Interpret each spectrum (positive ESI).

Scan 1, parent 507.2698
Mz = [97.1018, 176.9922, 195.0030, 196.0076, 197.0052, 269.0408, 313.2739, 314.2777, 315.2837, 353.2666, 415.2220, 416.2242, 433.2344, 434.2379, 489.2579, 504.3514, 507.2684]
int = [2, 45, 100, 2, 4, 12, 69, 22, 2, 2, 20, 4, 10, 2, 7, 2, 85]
label = ["", "C3H7NaO5P+", "C3H9NaO6P+", "", "", "C6H15NaO8P+", "C19H37O3+", "", "", "", "C19H37NaO6P+", "", "C21H38O7P+", "", "C22H43NaO8P+", "", "C22H45NaO9P+ precursor"]
Call: Lipid LPG 16:0 (C22H45O9P, [M+Na]+); chains and positions are not fixed. (p = 0.91). RT = 432 s

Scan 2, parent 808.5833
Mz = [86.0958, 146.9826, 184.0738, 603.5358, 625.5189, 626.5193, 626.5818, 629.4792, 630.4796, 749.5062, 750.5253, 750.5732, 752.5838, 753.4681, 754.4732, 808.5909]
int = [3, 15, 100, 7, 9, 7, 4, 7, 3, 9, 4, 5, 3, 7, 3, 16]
label = ["", "C2H5NaO4P+", "", "C39H71O4+", "", "", "", "", "", "", "", "", "", "", "", "C44H84NNaO8P+ precursor"]
Call: The ion is C44H84NNaO8P+. This ion alone may not settle the call. (p = 0.91). RT = 529 s

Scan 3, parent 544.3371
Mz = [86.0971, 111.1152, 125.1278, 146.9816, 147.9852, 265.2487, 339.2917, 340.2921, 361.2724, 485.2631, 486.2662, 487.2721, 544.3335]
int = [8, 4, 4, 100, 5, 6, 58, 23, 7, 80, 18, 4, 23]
label = ["C5H12N+", "", "", "C2H5NaO4P+", "", "", "C24H37N+•", "", "C21H38NaO3+", "C23H43NaO7P+", "", "", "C26H52NNaO7P+ precursor"]
Call: Likely formula C26H52NO7P ([M+Na]+, ion C26H52NNaO7P+). Likely class: Glycerophospholipids. (p = 0.97). RT = 428 s

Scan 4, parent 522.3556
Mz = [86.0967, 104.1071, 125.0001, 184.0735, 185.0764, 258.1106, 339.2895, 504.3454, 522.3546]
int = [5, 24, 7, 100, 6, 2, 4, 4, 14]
label = ["C5H12N+", "C5H14NO+", "C2H6O4P+", "C5H15NO4P+", "", "", "", "C26H51NO6P+", "C26H53NO7P+ precursor"]
Call: lysophosphatidylcholine; LPC 18:1; C26H52NO7P; [M+H]+. RT = 434 s

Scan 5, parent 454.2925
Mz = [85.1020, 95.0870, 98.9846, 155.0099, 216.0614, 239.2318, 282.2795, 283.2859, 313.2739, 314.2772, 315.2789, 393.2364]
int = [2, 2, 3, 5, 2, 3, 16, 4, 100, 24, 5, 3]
label = ["", "", "", "C3H8O5P+", "", "", "C18H36NO+", "", "C19H37O3+", "", "", ""]
Call: Fragments are those of a lysophosphatidylethanolamine. Mass fits LPE 16:0, C21H44NO7P, as [M+H]+. RT = 419 s

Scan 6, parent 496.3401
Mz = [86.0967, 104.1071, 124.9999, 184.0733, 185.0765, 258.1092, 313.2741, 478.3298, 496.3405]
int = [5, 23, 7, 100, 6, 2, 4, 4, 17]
label = ["C5H12N+", "C5H14NO+", "C2H6O4P+", "C5H15NO4P+", "", "", "C19H37O3+", "C24H49NO6P+", "C24H51NO7P+ precursor"]
Call: Fragments are those of a lysophosphatidylcholine. Mass fits LPC 16:0, C24H50NO7P, as [M+H]+. The spectrum gives chain length, not branching or attachment site. RT = 422 s

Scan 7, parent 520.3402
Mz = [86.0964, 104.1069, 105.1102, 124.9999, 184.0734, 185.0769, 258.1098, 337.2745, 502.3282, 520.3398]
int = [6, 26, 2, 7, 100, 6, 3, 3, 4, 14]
label = ["C5H12N+", "C5H14NO+", "", "C2H6O4P+", "C5H15NO4P+", "", "", "", "", "C26H51NO7P+ precursor"]
Call: Fragments are those of a lysophosphatidylcholine. Mass fits LPC 18:2, C26H50NO7P, as [M+H]+. RT = 412 s

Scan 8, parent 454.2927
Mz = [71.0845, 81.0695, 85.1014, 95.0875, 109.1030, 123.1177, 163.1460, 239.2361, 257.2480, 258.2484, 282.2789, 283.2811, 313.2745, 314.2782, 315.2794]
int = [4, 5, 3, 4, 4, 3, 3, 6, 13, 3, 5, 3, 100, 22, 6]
label = ["", "C6H9+", "", "", "", "", "", "", "C16H33O2+", "", "C18H36NO+", "", "C19H37O3+", "", ""]
Call: Level 3: LPE 16:0 | C21H44NO7P | [M+H]+. RT = 414 s

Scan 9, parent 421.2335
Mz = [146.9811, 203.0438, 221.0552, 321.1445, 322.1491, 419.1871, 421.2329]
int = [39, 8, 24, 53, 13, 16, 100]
label = ["C2H5NaO4P+", "C6H13NaO4P+", "C6H15NaO5P+", "C12H27NaO6P+", "", "", "C18H39NaO7P+ precursor"]
Call: Likely formula C18H39O7P ([M+Na]+, ion C18H39NaO7P+). Likely class: Organic phosphoric acids and derivatives. (p = 0.98). RT = 443 s.
Structure candidates for C18H39O7P [M+Na]+, most likely first: Tri(butoxyethyl)phosphate, CCCCOCCOP(=O)(OCCOCCCC)OCCOCCCC 0.17; something else 0.83

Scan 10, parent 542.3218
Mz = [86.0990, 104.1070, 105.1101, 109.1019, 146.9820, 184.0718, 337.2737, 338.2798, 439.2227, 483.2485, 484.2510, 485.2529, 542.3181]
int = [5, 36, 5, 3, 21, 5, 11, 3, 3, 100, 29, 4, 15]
label = ["", "C5H14NO+", "", "", "C2H5NaO4P+", "", "C21H37O3+", "", "", "C23H41NaO7P+", "", "", "C26H50NNaO7P+ precursor"]
Call: Likely formula C26H50NO7P ([M+Na]+, ion C26H50NNaO7P+). Likely class: Glycerophospholipids. (p = 0.99). RT = 413 s

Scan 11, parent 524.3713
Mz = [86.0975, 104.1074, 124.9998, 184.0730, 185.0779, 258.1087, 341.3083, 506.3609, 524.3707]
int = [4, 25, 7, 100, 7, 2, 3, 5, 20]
label = ["", "C5H14NO+", "C2H6O4P+", "C5H15NO4P+", "", "", "", "C26H53NO6P+", "C26H55NO7P+ precursor"]
Call: [M+H]+ of LPC 18:0, C26H54NO7P (rule-based lipid annotation). RT = 460 s

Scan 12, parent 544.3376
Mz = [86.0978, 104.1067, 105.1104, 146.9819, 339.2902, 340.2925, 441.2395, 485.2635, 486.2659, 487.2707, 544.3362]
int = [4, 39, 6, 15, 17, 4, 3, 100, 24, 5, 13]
label = ["", "C5H14NO+", "", "C2H5NaO4P+", "C21H39O3+", "", "", "C23H43NaO7P+", "", "", "C26H52NNaO7P+ precursor"]
Call: Tentative: LPC 18:1 (C26H52NO7P, [M+Na]+). Class: lysophosphatidylcholine. RT = 434 s

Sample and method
Source given for the study: food metagenome
MS platform: maXis
Preparation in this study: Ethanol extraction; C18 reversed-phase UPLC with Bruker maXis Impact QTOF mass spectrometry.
Method: C18 RP-UPLC, Bruker maXis Impact QTOF
Material: food
Extract: ethanol
Project: ONR - Human Diet - QTOF
